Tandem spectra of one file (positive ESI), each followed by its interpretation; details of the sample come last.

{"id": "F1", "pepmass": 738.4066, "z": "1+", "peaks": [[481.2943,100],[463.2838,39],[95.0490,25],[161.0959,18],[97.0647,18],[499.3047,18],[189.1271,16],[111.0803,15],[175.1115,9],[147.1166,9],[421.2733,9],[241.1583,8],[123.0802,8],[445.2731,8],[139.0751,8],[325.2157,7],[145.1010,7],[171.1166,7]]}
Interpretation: Fragments: 481.2943 C30H41O5+, 161.0959 C11H13O+, 97.0647 C6H9O+, 95.0490 C6H7O+. Cucurbitacin B 2-O-beta-D-glucoside, C38H56O13, [M+NH4]+, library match (level 2). SMILES CC12C(=O)CC3(C)C(C(C)(O)C(=O)C=CC(C)(C)OC(C)=O)C(O)CC3(C)C1CC=C1C2CC(OC2OC(CO)C(O)C(O)C2O)C(=O)C1(C)C A positional isomer or stereoisomer could give the same spectrum. Observed at 222 s.

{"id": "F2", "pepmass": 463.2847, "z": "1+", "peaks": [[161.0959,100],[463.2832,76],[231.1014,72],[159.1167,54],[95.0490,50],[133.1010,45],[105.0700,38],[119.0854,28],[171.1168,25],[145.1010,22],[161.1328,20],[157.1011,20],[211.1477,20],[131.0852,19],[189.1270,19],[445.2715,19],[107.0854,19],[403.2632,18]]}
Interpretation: Composition C30H39O4+; not identified further. Estimated probability 0.90. Observed at 221 s.

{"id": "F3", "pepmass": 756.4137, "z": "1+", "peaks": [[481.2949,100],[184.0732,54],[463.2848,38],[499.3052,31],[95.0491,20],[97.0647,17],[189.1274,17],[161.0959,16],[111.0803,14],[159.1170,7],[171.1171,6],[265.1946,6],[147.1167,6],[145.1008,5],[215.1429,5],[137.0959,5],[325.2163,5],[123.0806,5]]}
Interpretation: Peaks explained: 499.3052 C30H43O6+, 189.1274 C13H17O+, 97.0647 C6H9O+, 95.0491 C6H7O+. The ion is best explained as C38H62NO14+. Observed at 210 s.

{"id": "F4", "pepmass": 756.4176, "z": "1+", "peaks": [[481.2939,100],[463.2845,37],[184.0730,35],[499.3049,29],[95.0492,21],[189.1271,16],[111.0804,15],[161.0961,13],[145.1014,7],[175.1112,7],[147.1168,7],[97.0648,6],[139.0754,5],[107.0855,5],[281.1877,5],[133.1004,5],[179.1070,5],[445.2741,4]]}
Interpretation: Peaks explained: 499.3049 C30H43O6+, 189.1271 C13H17O+, 95.0492 C6H7O+. The ion is best explained as C38H62NO14+. Observed at 210 s.

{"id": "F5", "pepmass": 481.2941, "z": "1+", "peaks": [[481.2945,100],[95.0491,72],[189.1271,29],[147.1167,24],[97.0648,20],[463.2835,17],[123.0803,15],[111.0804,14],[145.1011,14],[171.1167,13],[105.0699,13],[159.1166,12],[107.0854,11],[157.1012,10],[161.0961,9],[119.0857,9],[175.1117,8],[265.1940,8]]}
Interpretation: Assigned ions: 189.1271 C13H17O+, 95.0491 C6H7O+. Composition C30H41O5+; not identified further. Class: Steroids and steroid derivatives. Estimated probability 1.00. Observed at 225 s.

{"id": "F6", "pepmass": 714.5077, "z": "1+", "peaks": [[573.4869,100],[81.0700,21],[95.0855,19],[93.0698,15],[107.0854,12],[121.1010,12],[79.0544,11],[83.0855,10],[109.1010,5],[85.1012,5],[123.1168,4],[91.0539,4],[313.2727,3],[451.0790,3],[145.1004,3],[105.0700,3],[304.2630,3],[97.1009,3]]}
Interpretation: Main product ions: 573.4869 C37H65O4+, 121.1010 C9H13+, 107.0854 C8H11+, 95.0855 C7H11+, 93.0698 C7H9+, 81.0700 C6H9+. Level 3: PE 34:3 | C39H72NO8P | [M+H]+. Observed at 287 s.

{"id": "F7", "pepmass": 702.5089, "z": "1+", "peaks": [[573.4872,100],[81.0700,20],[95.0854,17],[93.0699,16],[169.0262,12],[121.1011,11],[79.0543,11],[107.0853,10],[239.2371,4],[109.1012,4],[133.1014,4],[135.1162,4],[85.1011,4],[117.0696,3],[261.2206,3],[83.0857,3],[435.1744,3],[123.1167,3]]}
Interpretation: Fragment formulas: 573.4872 C37H65O4+, 95.0854 C7H11+, 81.0700 C6H9+. Composition C38H73NO8P+; not identified further. Estimated probability 0.99. Observed at 291 s.

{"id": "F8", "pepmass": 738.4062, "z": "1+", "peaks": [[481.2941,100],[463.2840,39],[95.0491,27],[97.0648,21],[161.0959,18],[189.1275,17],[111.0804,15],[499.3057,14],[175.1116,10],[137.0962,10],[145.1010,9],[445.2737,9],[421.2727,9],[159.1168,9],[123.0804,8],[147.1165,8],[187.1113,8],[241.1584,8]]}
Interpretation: Fragments: 481.2941 C30H41O5+, 95.0491 C6H7O+. Neutral formula C38H56O13 ([M+NH4]+); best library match Cucurbitacin B 2-O-beta-D-glucoside, SMILES CC(=O)OC(C)(C)C=CC(=O)C(C)(O)C1C(O)CC2(C)C3CC=C4C(CC(OC5OC(CO)C(O)C(O)C5O)C(=O)C4(C)C)C3(C)C(=O)CC12C. Regioisomers cannot be ruled out by MS2. Observed at 217 s.

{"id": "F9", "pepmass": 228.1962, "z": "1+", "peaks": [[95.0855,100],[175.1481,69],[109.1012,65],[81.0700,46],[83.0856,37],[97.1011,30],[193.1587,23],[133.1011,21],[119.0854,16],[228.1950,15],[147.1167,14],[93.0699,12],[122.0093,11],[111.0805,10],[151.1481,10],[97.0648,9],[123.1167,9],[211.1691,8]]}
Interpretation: Assigned ions: 175.1481 C13H19+, 95.0855 C7H11+. Composition C13H26NO2+; not identified further. Class: Fatty Acyls. Estimated probability 1.00. Observed at 241 s.

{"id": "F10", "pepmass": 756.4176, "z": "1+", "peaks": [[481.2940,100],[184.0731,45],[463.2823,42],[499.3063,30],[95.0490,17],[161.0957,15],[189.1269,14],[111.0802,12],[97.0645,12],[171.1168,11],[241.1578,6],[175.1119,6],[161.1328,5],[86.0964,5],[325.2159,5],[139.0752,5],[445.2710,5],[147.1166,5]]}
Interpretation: Fragments: 499.3063 C30H43O6+, 95.0490 C6H7O+. Formula only (level 4): ion C38H62NO14+; adduct uncertain. Observed at 215 s.

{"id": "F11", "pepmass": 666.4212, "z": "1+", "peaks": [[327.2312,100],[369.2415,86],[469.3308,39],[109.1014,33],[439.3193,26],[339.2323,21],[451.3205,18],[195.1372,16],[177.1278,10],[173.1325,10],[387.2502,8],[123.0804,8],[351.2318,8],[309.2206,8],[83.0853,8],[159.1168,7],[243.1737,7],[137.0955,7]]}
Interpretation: Peaks explained: 469.3308 C30H45O4+, 369.2415 C24H33O3+, 327.2312 C22H31O2+, 109.1014 C8H13+. Likely formula C36H56O10 ([M+NH4]+, ion C36H60NO10+). Estimated probability 0.90. Observed at 234 s.

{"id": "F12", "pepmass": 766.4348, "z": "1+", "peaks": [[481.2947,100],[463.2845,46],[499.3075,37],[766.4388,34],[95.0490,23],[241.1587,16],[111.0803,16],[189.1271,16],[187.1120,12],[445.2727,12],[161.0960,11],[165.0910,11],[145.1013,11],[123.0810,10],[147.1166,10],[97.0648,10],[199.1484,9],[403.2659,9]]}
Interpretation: Fragment formulas: 481.2947 C30H41O5+, 241.1587 C17H21O+, 189.1271 C13H17O+, 187.1120 C13H15O+, 111.0803 C7H11O+, 95.0490 C6H7O+. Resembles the [M+NH4]+ spectrum of Cucurbitacin B 2-O-beta-D-glucoside (CC(=O)OC(C)(C)C=CC(=O)C(C)(O)C1C(O)CC2(C)C3CC=C4C(CC(OC5OC(CO)C(O)C(O)C5O)C(=O)C4(C)C)C3(C)C(=O)CC12C, m/z 738.4059); the precursor differs by +C2H4. So [M+NH4]+ of C40H60O13. The link is tentative. Observed at 224 s.

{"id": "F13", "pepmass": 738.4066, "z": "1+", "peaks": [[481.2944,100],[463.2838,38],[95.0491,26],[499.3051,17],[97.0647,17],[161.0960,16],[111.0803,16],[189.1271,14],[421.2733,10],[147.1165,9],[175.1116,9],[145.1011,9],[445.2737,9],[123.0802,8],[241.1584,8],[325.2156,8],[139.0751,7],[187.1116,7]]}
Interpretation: Main product ions: 481.2944 C30H41O5+, 97.0647 C6H9O+, 95.0491 C6H7O+. [M+NH4]+ of Cucurbitacin B 2-O-beta-D-glucoside (C38H56O13); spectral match. C1(=O)C(OC2OC(CO)C(O)C(O)C2O)CC2C(=CCC3C2(C)C(=O)CC2(C)C(C(C)(O)C(=O)C=CC(C)(C)OC(C)=O)C(O)CC32C)C1(C)C A positional isomer or stereoisomer could give the same spectrum. Observed at 227 s.

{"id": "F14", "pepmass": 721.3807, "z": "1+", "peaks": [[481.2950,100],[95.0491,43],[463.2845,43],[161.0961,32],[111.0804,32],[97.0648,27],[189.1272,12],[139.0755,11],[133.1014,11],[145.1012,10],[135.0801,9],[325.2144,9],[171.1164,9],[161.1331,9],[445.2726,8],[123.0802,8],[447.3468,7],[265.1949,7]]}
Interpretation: Assigned ions: 481.2950 C30H41O5+, 95.0491 C6H7O+. C38H56O13, [M+H]+: Cucurbitacin B 2-O-beta-D-glucoside or an isomer (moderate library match). CC(=O)OC(C)(C)C=CC(=O)C(C)(O)C1C(O)CC2(C)C3CC=C4C(CC(OC5OC(CO)C(O)C(O)C5O)C(=O)C4(C)C)C3(C)C(=O)CC12C. Observed at 221 s.

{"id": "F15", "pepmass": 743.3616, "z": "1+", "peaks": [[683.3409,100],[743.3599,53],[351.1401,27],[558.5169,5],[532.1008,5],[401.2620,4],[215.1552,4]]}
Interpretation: Likely formula C38H56O13 ([M+Na]+, ion C38H56NaO13+). Class: Steroids and steroid derivatives. Estimated probability 0.98. Observed at 231 s.
Chance of each structure for C38H56O13 [M+Na]+: Cucurbitacin B 2-O-beta-D-glucoside, CC(=O)OC(C)(C)C=CC(=O)C(C)(O)C1C(O)CC2(C)C3CC=C4C(CC(OC5OC(CO)C(O)C(O)C5O)C(=O)C4(C)C)C3(C)C(=O)CC12C 0.17; CC(=O)OC(C)(C)C=CC(=O)C(C)(O)C1C(OC2OC(CO)C(O)C(O)C2O)CC2(C)C3CC=C4C(CC(O)C(=O)C4(C)C)C3(C)C(=O)CC12C 0.03; other 0.80

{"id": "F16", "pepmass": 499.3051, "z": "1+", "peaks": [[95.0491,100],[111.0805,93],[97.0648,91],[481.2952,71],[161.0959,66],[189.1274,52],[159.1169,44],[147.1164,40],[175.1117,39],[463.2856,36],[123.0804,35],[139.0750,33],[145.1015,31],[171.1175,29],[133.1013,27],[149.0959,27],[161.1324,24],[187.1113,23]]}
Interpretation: Assigned ions: 111.0805 C7H11O+, 97.0648 C6H9O+, 95.0491 C6H7O+. Composition C30H43O6+; not identified further. Estimated probability 1.00. Observed at 269 s.

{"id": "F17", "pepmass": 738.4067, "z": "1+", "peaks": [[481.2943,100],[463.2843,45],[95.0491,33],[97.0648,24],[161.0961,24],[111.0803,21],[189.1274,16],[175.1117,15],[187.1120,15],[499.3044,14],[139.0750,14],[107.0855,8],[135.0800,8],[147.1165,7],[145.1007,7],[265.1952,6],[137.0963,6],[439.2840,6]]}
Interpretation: Main product ions: 481.2943 C30H41O5+, 161.0961 C11H13O+, 97.0648 C6H9O+, 95.0491 C6H7O+. C38H56O13, [M+NH4]+: Cucurbitacin B 2-O-beta-D-glucoside or an isomer (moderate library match). C1(C(C)(O)C(=O)C=CC(C)(C)OC(C)=O)C(O)CC2(C)C3CC=C4C(CC(OC5OC(CO)C(O)C(O)C5O)C(=O)C4(C)C)C3(C)C(=O)CC12C. Observed at 206 s.

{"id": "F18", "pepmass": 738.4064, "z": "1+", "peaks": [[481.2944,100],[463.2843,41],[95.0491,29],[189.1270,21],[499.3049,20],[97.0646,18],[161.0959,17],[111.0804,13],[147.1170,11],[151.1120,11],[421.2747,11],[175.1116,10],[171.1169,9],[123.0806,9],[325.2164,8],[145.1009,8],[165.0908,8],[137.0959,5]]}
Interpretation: Peaks explained: 481.2944 C30H41O5+, 189.1270 C13H17O+, 97.0646 C6H9O+, 95.0491 C6H7O+. Tentative: Cucurbitacin B 2-O-beta-D-glucoside (C38H56O13, [M+NH4]+), CC(=O)OC(C)(C)C=CC(=O)C(C)(O)C1C(O)CC2(C)C3CC=C4C(CC(OC5OC(CO)C(O)C(O)C5O)C(=O)C4(C)C)C3(C)C(=O)CC12C, or a close isomer. Observed at 233 s.

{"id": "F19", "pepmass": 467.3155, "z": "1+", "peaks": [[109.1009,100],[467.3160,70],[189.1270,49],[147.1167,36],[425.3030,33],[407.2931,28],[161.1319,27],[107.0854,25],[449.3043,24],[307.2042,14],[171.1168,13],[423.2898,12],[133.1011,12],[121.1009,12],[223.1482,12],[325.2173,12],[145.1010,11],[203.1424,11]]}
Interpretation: Assigned ions: 425.3030 C28H41O3+, 189.1270 C13H17O+, 147.1167 C11H15+, 109.1009 C8H13+. Composition C30H43O4+; not identified further. May be an in-source fragment. Estimated probability 1.00. Observed at 246 s.

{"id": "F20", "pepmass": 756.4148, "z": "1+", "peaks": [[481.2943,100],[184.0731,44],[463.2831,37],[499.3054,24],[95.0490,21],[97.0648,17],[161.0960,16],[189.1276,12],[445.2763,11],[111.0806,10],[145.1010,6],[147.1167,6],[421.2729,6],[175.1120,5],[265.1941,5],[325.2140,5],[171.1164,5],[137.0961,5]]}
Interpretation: Main product ions: 499.3054 C30H43O6+, 189.1276 C13H17O+, 161.0960 C11H13O+, 111.0806 C7H11O+, 97.0648 C6H9O+, 95.0490 C6H7O+. The ion is best explained as C38H62NO14+. Observed at 223 s.

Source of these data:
Source: Cucumis melo and Bacillus subtilis
Mass spectrometer: Q Exactive
Preparation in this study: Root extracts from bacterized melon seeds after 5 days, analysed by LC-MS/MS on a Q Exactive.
Sample metadata: time: 5 days; material: seed root; setting: root position: mitad; genotype: bslA knockout
Study: Bacterized roots 3
